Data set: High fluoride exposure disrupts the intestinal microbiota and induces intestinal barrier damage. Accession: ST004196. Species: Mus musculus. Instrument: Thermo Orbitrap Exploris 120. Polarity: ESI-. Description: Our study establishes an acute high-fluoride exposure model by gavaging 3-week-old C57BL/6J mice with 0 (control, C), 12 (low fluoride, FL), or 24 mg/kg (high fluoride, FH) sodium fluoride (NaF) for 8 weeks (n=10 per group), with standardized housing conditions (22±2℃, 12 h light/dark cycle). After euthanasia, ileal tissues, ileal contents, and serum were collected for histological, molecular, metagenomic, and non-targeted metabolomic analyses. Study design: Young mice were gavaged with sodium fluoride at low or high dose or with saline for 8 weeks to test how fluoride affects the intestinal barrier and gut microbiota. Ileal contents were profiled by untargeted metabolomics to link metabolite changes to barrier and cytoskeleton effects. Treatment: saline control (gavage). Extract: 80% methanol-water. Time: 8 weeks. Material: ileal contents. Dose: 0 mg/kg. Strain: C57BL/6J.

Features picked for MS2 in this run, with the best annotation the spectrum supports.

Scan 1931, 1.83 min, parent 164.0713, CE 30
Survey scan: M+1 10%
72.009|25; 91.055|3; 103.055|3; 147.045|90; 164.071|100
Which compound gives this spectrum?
Phenylalanine, NC(Cc1ccccc1)C(=O)O or a close isomer (C9H11NO2, [M-H]-). (p = 0.96).
Chance of each structure for C9H11NO2 [M-H]-: Phenylalanine, NC(Cc1ccccc1)C(=O)O: 0.48; not listed: 0.52
Peaks: 72.009 = C2H2NO2- (C7H8 lost); 147.045 = C9H7O2- (NH3 lost); 164.071 = C9H10NO2- (precursor)

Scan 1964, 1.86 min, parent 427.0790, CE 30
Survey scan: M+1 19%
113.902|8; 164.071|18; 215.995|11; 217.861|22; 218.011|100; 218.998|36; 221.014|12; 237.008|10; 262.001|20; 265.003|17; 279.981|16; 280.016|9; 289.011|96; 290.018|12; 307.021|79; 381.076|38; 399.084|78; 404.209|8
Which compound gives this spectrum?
Not annotated.

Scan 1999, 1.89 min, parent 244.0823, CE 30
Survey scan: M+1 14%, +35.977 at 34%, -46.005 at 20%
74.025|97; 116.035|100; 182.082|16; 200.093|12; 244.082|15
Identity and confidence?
Composition C10H14NO6-; not identified further. Likely class: Carboxylic acids and derivatives. (p = 1.00).
Peaks: 74.025 = C2H4NO2- (C8H10O4 lost); 116.035 = C4H6NO3- (C6H8O3 lost); 182.082 = C9H12NO3- (CH2O3 lost); 200.093 = C9H14NO4- (CO2 lost); 244.082 = C10H14NO6- (precursor)

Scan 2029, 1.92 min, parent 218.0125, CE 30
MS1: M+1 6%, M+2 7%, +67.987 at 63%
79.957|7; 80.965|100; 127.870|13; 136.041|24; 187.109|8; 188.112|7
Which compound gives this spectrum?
Composition C7H8NO5S-; not identified further. (p = 0.99).
Peaks: 80.965 = HO3S- (C7H7NO2 lost); 136.041 = C7H6NO2- (H2O3S lost)

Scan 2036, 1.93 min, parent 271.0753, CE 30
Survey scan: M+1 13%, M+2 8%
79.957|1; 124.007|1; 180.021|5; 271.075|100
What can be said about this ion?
Ion C11H15N2O4S-, likely [M-H]- of C11H16N2O4S; structure open. Likely class: Carboxylic acids and derivatives. (p = 1.00).
Chance of each structure for C11H16N2O4S [M-H]-: NC(Cc1ccccc1)C(=O)NCCS(=O)(=O)O (in silico): 0.23; not listed: 0.77
Peaks: 124.007 = C2H6NO3S- (C9H9NO lost); 271.075 = C11H15N2O4S- (precursor)

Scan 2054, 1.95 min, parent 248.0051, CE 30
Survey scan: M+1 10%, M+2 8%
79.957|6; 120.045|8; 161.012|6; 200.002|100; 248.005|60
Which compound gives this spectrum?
Composition C8H10NO4S2-; not identified further. (p = 0.96).
Peaks: 120.045 = C7H6NO- (CH4O3S2 lost); 200.002 = C7H6NO4S- (CH4S lost); 248.005 = C8H10NO4S2- (precursor)

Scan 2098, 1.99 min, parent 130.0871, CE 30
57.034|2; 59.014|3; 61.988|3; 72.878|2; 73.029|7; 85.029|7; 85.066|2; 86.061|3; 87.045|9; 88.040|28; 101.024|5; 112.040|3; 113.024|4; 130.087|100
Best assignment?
Ion C6H12NO2-, likely [M-H]- of C6H13NO2; structure open. Likely class: Carboxylic acids and derivatives. (p = 0.97).
Chance of each structure for C6H13NO2 [M-H]-: Leucine, CC(C)CC(N)C(=O)O: 0.11; 2-(propan-2-ylamino)propanoic acid, CC(C)NC(C)C(=O)O: 0.06; Isoleucine, CCC(C)C(N)C(=O)O: 0.04; not listed: 0.79
Peaks: 57.034 = C3H5O- (C3H7NO lost); 59.014 = C2H3O2- (C4H9N lost); 73.029 = C3H5O2- (C3H7N lost); 85.029 = C4H5O2- (C2H7N lost); 85.066 = C5H9O- (CH3NO lost); 86.061 = C4H8NO- (C2H4O lost); 87.045 = C4H7O2- (C2H5N lost); 88.040 = C3H6NO2- (C3H6 lost); 130.087 = C6H12NO2- (precursor)

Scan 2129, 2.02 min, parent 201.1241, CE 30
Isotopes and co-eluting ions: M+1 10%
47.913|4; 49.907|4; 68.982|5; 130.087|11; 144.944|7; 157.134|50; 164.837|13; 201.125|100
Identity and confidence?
Ion C9H17N2O3-, likely [M-H]- of C9H18N2O3; structure open. Likely class: Carboxylic acids and derivatives. (p = 0.98).
Chance of each structure for C9H18N2O3 [M-H]-: Ala-Ile, CCC(C)C(NC(=O)C(C)N)C(=O)O: 0.13; Ala-Leu, CC(C)CC(NC(=O)C(C)N)C(=O)O: 0.11; not listed: 0.76
Peaks: 130.087 = C6H12NO2- (C3H5NO lost); 157.134 = C8H17N2O- (CO2 lost); 201.125 = C9H17N2O3- (precursor)

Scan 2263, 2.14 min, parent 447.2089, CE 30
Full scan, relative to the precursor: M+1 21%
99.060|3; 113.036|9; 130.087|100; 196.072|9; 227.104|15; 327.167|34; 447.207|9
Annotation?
Ion C18H31N4O9-, likely [M-H]- of C18H32N4O9; structure open. (p = 0.99).
Chance of each structure for C18H32N4O9 [M-H]-: CC(=O)NC1C(NC(=O)CC(N)C(=O)NC(CC(C)C)C(=O)O)OC(CO)C(O)C1O (in silico): 0.09; CCC(C)C(NC(=O)C(N)CC(=O)NC1OC(CO)C(O)C(O)C1NC(C)=O)C(=O)O (in silico): 0.04; not listed: 0.87
Peaks: 113.036 = C4H5N2O2-; 130.087 = C6H12NO2-; 196.072 = C8H10N3O3-; 227.104 = C10H15N2O4-; 327.167 = C14H23N4O5- (C4H8O4 lost); 447.207 = C18H31N4O9- (precursor)

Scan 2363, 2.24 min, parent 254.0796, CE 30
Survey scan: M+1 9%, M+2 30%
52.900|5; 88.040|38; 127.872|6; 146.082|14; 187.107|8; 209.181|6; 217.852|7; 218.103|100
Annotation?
pantothenic acid, CC(C)(CO)C(O)C(=O)NCCC(=O)O; C9H17NO5, [M+Cl]-. No standard was run. Likely class: Organooxygen compounds. (p = 0.94).
Chance of each structure for C9H17NO5 [M+Cl]-: pantothenic acid, CC(C)(CO)C(O)C(=O)NCCC(=O)O: 0.94; not listed: 0.06
Peaks: 88.040 = C3H6NO2- (C6H11ClO3 lost); 146.082 = C6H12NO3- (piece *NC(=O)C(O)C(C)(C)CO); 218.103 = C9H16NO5- (HCl lost)

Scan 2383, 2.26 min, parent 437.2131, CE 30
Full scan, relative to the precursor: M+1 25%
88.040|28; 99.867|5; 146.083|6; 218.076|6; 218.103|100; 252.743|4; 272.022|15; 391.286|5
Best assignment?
Composition C18H33N2O10-; not identified further. (p = 0.99).
Peaks: 88.040 = C3H6NO2-; 146.083 = C6H12NO3-; 218.103 = C9H16NO5-

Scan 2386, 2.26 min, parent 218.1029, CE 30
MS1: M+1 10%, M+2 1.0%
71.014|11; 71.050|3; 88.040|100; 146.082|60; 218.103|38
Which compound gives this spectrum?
Composition C9H16NO5-; not identified further. Likely class: Organooxygen compounds. (p = 1.00).
Peaks: 71.014 = C3H3O2- (C6H13NO3 lost); 88.040 = C3H6NO2- (C6H10O3 lost); 146.082 = C6H12NO3- (C3H4O2 lost); 218.103 = C9H16NO5- (precursor)

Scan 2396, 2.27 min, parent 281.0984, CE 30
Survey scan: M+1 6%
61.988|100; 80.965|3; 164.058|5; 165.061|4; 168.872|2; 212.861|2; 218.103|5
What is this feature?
Composition C9H17N2O8-; not identified further. (p = 0.96)

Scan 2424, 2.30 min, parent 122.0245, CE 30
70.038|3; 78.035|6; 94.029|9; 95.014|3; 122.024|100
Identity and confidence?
Ion C6H4NO2-, likely [M-H]- of C6H5NO2; structure open. (p = 0.99).
Chance of each structure for C6H5NO2 [M-H]-: O=C1C=CC(=NO)C=C1: 0.18; 2-hydroxy-4-iminocyclohexa-2,5-dien-1-one, N=C1C=CC(=O)C(O)=C1: 0.09; nicotinic acid, O=C(O)c1cccnc1: 0.06; 5-iminocyclohex-2-ene-1,4-dione, N=C1CC(=O)C=CC1=O: 0.03; not listed: 0.64
Peaks: 78.035 = C5H4N- (CO2 lost); 94.029 = C5H4NO- (CO lost); 95.014 = C5H3O2- (HCN lost); 122.024 = C6H4NO2- (precursor)

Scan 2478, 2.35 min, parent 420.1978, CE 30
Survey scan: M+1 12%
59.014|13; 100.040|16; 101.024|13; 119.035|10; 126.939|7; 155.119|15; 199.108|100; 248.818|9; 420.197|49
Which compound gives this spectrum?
Ion C17H30N3O9-, likely [M-H]- of C17H31N3O9; structure open. (p = 0.97).
Chance of each structure for C17H31N3O9 [M-H]-: CC(=O)NC1C(OC(C)C(NC(=O)C(N)C(C)C)C(=O)O)OC(CO)C(O)C1O (in silico): 0.07; CC(=O)NC1C(OC(C)C(N)C(=O)NC(C(=O)O)C(C)C)OC(CO)C(O)C1O (in silico): 0.05; not listed: 0.88
Peaks: 59.014 = C2H3O2-; 100.040 = C4H6NO2-; 101.024 = C4H5O3-; 119.035 = C4H7O4-; 155.119 = C8H15N2O-; 199.108 = C9H15N2O3-; 420.197 = C17H30N3O9- (precursor)

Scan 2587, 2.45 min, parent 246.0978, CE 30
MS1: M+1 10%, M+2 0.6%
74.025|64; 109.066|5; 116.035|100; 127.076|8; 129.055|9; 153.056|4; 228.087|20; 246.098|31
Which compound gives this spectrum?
Ion C10H16NO6-, likely [M-H]- of C10H17NO6; structure open. Likely class: Carboxylic acids and derivatives. (p = 1.00).
Chance of each structure for C10H17NO6 [M-H]-: O=C(O)CCCCC(O)CC(=O)NCC(=O)O (in silico): 0.21; not listed: 0.79
Peaks: 74.025 = C2H4NO2- (C8H12O4 lost); 109.066 = C7H9O- (C3H7NO5 lost); 116.035 = C4H6NO3- (C6H10O3 lost); 127.076 = C7H11O2- (C3H5NO4 lost); 129.055 = C6H9O3- (C4H7NO3 lost); 153.056 = C8H9O3- (C2H7NO3 lost); 228.087 = C10H14NO5- (H2O lost); 246.098 = C10H16NO6- (precursor)

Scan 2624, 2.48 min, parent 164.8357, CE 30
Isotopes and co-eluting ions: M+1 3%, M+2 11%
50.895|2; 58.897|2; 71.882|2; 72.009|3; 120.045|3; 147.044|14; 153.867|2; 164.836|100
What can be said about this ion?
No annotation.

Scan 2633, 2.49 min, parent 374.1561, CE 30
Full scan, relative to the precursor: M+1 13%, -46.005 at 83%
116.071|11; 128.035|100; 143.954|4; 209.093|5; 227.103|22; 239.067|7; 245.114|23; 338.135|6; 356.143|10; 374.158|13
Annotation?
Composition C15H24N3O8-; not identified further. Likely class: Carboxylic acids and derivatives. (p = 1.00).
Peaks: 116.071 = C5H10NO2-; 128.035 = C5H6NO3-; 209.093 = C10H13N2O3- (C5H11NO5 lost); 227.103 = C10H15N2O4- (C5H9NO4 lost); 239.067 = C10H11N2O5- (C5H13NO3 lost); 245.114 = C10H17N2O5- (C5H7NO3 lost); 338.135 = C15H20N3O6- (2 H2O lost); 374.158 = C15H24N3O8- (precursor)

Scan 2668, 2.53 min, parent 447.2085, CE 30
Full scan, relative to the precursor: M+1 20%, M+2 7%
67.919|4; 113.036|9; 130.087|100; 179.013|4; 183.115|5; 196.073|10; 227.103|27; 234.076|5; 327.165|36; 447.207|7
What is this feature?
Ion C18H31N4O9-, likely [M-H]- of C18H32N4O9; structure open. (p = 0.99).
Chance of each structure for C18H32N4O9 [M-H]-: CC(=O)NC1C(NC(=O)CC(N)C(=O)NC(CC(C)C)C(=O)O)OC(CO)C(O)C1O (in silico): 0.09; CCC(C)C(NC(=O)C(N)CC(=O)NC1OC(CO)C(O)C(O)C1NC(C)=O)C(=O)O (in silico): 0.04; not listed: 0.87
Peaks: 113.036 = C4H5N2O2-; 130.087 = C6H12NO2-; 196.073 = C8H10N3O3-; 227.103 = C10H15N2O4-; 234.076 = C12H12NO4-; 327.165 = C13H27O9- (C5H4N4 lost); 447.207 = C18H31N4O9- (precursor)

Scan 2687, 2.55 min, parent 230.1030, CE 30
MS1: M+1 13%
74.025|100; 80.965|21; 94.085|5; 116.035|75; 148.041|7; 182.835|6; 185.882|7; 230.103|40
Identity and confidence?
Ion C10H16NO5-, likely [M-H]- of C10H17NO5; structure open. Likely class: Carboxylic acids and derivatives. (p = 0.91).
Peaks: 74.025 = C2H4NO2- (C8H12O3 lost); 116.035 = C4H6NO3- (C6H10O2 lost); 148.041 = C8H6NO2- (C2H10O3 lost); 230.103 = C10H16NO5- (precursor)
